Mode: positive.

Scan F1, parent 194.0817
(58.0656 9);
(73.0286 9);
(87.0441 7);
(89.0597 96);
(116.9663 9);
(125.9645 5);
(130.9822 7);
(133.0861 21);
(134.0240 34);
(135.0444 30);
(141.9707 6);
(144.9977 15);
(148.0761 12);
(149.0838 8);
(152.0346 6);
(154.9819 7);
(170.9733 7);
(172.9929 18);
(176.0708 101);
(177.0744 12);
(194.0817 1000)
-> Likely formula C10H11NO3 ([M+H]+, ion C10H12NO3+). RT = 0.7 min.
Peak formulas, by exact mass: 58.0656: C3H8N+; 73.0286: C3H5O2+; 87.0441: C4H7O2+; 89.0597: C4H9O2+; 134.0240: C7H4NO2+ loss of C3H8O; 135.0444: C8H7O2+ loss of C2H5NO; 148.0761: C9H10NO+ loss of CH2O2; 152.0346: C7H6NO3+ loss of C3H6; 176.0708: C10H10NO2+ loss of H2O; 194.0817: C10H12NO3+ precursor

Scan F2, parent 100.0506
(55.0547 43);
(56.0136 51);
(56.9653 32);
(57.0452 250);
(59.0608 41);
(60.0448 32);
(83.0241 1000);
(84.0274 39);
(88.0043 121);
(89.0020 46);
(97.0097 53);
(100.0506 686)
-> Likely formula C3H5N3O ([M+H]+, ion C3H6N3O+). RT = 0.9 min.
Peak formulas, by exact mass: 56.0136: C2H2NO+ loss of CH4N2; 57.0452: C2H5N2+ loss of HNCO; 83.0241: C3H3N2O+ loss of NH3; 100.0506: C3H6N3O+ precursor

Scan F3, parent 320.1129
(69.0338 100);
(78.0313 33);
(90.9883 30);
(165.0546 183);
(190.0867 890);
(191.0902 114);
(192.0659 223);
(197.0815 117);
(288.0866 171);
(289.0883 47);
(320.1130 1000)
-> Ion formula probably C16H18NO6+. RT = 1.1 min.
Peak formulas, by exact mass: 69.0338: C4H5O+; 165.0546: C9H9O3+; 190.0867: C11H12NO2+; 192.0659: C10H10NO3+; 197.0815: C10H13O4+; 288.0866: C15H14NO5+ loss of CH4O; 320.1130: C16H18NO6+ precursor

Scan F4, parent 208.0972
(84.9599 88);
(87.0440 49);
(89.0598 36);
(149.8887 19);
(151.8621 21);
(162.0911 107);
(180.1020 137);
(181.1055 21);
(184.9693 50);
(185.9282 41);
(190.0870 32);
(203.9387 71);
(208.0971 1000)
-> Composition C11H14NO3+; not identified further. RT = 1.6 min.
Peak formulas, by exact mass: 87.0440: C4H7O2+; 162.0911: C10H12NO+ loss of CH2O2; 180.1020: C10H14NO2+ loss of CO; 190.0870: C11H12NO2+ loss of H2O; 208.0971: C11H14NO3+ precursor

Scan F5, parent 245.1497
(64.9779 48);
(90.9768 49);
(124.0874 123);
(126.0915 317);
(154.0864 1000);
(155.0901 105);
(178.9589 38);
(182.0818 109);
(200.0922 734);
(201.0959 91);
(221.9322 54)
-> Composition C11H21N2O4+; not identified further. RT = 1.9 min.
Peak formulas, by exact mass: 126.0915: C7H12NO+; 154.0864: C8H12NO2+ loss of C3H9NO2; 182.0818: C9H12NO3+ loss of C2H9NO; 200.0922: C9H14NO4+ loss of C2H7N

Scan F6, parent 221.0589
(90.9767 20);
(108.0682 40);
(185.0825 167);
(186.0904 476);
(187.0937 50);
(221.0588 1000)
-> Likely formula C10H9ClN4 ([M+H]+, ion C10H10ClN4+). RT = 2.5 min.
Peak formulas, by exact mass: 185.0825: C10H9N4+ loss of HCl; 186.0904: C10H10N4+•; 221.0588: C10H10ClN4+ precursor
Ranked candidates for C10H9ClN4 [M+H]+: 4-N-(6-chloropyridazin-3-yl)benzene-1,4-diamine, Nc1ccc(Nc2ccc(Cl)nn2)cc1: 29%; 4-N-(5-chloropyrimidin-2-yl)benzene-1,4-diamine, Nc1ccc(Nc2ncc(Cl)cn2)cc1: 4%; Nc1ccc(Nc2nccc(Cl)n2)cc1 (in silico): 3%; something else: 64%

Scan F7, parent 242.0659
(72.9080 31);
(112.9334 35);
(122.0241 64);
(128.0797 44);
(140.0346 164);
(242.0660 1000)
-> Likely formula C10H11NO6 ([M+H]+, ion C10H12NO6+). RT = 2.5 min.
Peak formulas, by exact mass: 122.0241: C6H4NO2+; 140.0346: C6H6NO3+; 242.0660: C10H12NO6+ precursor
Ranked candidates for C10H11NO6 [M+H]+: 3-hydroxy-4-(4-nitrophenoxy)butanoic acid, O=C(O)CC(O)COc1ccc([N+](=O)[O-])cc1: 7%; 2-(4-nitrophenoxy)oxolane-3,4-diol, O=[N+]([O-])c1ccc(OC2OCC(O)C2O)cc1: 3%; something else: 90%

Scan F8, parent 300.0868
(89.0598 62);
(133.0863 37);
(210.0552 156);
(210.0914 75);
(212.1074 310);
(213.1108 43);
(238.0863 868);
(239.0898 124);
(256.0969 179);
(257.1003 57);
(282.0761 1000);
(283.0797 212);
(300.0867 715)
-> Likely formula C16H13NO5 ([M+H]+, ion C16H14NO5+). RT = 2.6 min.
Peak formulas, by exact mass: 210.0552: C13H8NO2+ loss of C3H6O3; 210.0914: C14H12NO+ loss of C2H2O4; 212.1074: C14H14NO+ loss of C2O4; 238.0863: C15H12NO2+ loss of CH2O3; 256.0969: C15H14NO3+ loss of CO2; 282.0761: C16H12NO4+ loss of H2O; 300.0867: C16H14NO5+ precursor

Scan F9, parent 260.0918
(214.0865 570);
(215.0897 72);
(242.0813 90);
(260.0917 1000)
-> Likely formula C14H13NO4 ([M+H]+, ion C14H14NO4+). RT = 2.6 min.
Peak formulas, by exact mass: 214.0865: C13H12NO2+ loss of CH2O2; 242.0813: C14H12NO3+ loss of H2O; 260.0917: C14H14NO4+ precursor

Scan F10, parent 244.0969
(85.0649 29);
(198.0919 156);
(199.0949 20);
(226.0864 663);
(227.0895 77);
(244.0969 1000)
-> Likely formula C14H13NO3 ([M+H]+, ion C14H14NO3+). RT = 2.8 min.
Peak formulas, by exact mass: 85.0649: C5H9O+; 198.0919: C13H12NO+ loss of CH2O2; 226.0864: C14H12NO2+ loss of H2O; 244.0969: C14H14NO3+ precursor
Ranked candidates for C14H13NO3 [M+H]+: Pyrenoline B, Cc1cc2cc3c(c(O)c2cn1)C(=O)CCC3O: 10%; O=C1C=C2C=CC(O)CC23c2ccoc2CCN13: 5%; something else: 85%

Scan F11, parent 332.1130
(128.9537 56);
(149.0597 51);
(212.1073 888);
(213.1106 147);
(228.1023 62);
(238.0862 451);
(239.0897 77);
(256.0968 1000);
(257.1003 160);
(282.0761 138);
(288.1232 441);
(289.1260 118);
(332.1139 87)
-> Likely formula C17H17NO6 ([M+H]+, ion C17H18NO6+). RT = 2.8 min.
Peak formulas, by exact mass: 149.0597: C9H9O2+; 212.1073: C14H14NO+; 228.1023: C14H14NO2+; 238.0862: C15H12NO2+ loss of C2H6O4; 256.0968: C15H14NO3+ loss of C2H4O3; 282.0761: C16H12NO4+ loss of CH6O2; 288.1232: C16H18NO4+ loss of CO2; 332.1139: C17H18NO6+ precursor
Ranked candidates for C17H17NO6 [M+H]+: COC(=O)c1ccccc1C1C(C(=O)O)=C(C)N=C(C)C1C(=O)O (in silico): 14%; something else: 86%

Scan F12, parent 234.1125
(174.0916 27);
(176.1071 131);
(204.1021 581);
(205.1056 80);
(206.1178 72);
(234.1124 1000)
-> Likely formula C13H15NO3 ([M+H]+, ion C13H16NO3+). RT = 2.9 min.
Peak formulas, by exact mass: 174.0916: C11H12NO+ loss of C2H4O2; 176.1071: C11H14NO+ loss of C2H2O2; 204.1021: C12H14NO2+ loss of CH2O; 206.1178: C12H16NO2+ loss of CO; 234.1124: C13H16NO3+ precursor

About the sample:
MS platform: Q Exactive
Study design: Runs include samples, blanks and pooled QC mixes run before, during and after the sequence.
This injection: run type: pooled QC; method: end of sequence
Study: Laboratory UC Berkeley Metabolomics
Tags: metabolomics, LC/MS
